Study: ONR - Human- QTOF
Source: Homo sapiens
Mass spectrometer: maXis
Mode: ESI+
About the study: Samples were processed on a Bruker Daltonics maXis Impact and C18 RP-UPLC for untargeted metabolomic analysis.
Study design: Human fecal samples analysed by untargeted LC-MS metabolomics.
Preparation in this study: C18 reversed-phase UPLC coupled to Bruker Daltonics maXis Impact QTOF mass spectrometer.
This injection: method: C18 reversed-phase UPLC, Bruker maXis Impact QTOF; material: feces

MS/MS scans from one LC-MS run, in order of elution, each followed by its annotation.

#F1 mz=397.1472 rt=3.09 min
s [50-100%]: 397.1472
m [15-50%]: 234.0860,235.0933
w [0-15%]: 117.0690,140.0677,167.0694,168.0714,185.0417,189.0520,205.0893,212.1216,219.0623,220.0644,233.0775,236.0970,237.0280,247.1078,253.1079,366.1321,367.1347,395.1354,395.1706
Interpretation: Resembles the [M+Na]+ spectrum of Syringin (COc1cc(C=CCO)cc(OC)c1OC1OC(CO)C(O)C(O)C1O, m/z 395.1313); the precursor differs by +H2. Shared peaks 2, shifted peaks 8. That gives C17H26O9 ([M+Na]+). The scaffold is a hypothesis.
Annotated peaks: m/z 185.0417 C6H10NaO5+ | m/z 219.0623 C10H12NaO4+ | m/z 233.0775 C11H14NaO4+ | m/z 235.0933 C11H16NaO4+ | m/z 367.1347 C16H24NaO8+ loss of CH2O | m/z 397.1472 C17H26NaO9+ (precursor)

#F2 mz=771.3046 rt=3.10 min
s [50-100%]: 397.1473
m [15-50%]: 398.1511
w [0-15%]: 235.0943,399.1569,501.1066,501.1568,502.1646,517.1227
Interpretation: Composition C34H52NaO18+; not identified further. Estimated probability 0.96.

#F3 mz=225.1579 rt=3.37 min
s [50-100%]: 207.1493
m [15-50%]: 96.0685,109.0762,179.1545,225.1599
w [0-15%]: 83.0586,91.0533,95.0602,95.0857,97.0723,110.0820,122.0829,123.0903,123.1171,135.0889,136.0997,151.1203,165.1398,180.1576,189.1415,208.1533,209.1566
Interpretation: Ion C12H21N2O2+, likely [M+H]+ of C12H20N2O2; structure open. Likely class: Fatty Acyls. Estimated probability 1.00.
Annotated peaks: m/z 95.0602 C5H7N2+ | m/z 109.0762 C6H9N2+ | m/z 179.1545 C11H19N2+ loss of CH2O2 | m/z 207.1493 C12H19N2O+ loss of H2O | m/z 225.1599 C12H21N2O2+ (precursor)
Structure candidates for C12H20N2O2 [M+H]+, most likely first: 0.50 8-(1-methylimidazol-2-yl)octanoic acid, Cn1ccnc1CCCCCCCC(=O)O | 0.50 not listed

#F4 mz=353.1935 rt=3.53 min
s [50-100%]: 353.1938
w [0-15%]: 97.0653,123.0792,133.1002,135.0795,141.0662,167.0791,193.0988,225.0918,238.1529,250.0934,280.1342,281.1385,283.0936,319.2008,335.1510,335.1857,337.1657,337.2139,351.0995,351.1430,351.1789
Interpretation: Not annotated.

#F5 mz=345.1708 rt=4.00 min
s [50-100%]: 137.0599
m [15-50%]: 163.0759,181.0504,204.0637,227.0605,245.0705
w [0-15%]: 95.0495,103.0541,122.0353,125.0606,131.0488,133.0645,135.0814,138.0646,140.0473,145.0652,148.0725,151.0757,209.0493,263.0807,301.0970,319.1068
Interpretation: Composition C20H25O5+; not identified further. Estimated probability 1.00.
Annotated peaks: m/z 95.0495 C6H7O+ | m/z 103.0541 C8H7+ | m/z 125.0606 C7H9O2+ | m/z 131.0488 C9H7O+ | m/z 133.0645 C9H9O+ | m/z 135.0814 C9H11O+ | m/z 137.0599 C8H9O2+ | m/z 145.0652 C10H9O+ | m/z 151.0757 C9H11O2+ | m/z 163.0759 C10H11O2+ | m/z 181.0504 C9H9O4+
Structure candidates, most likely first: 0.06 COc1cc(CCC(O)CC(=O)CCc2ccc(O)cc2)ccc1O as [M+H]+ | 0.04 Secoisolariciresinol, COc1cc(CC(CO)C(CO)Cc2ccc(O)c(OC)c2)ccc1O as [M+H-H2O]+ | 0.90 not listed
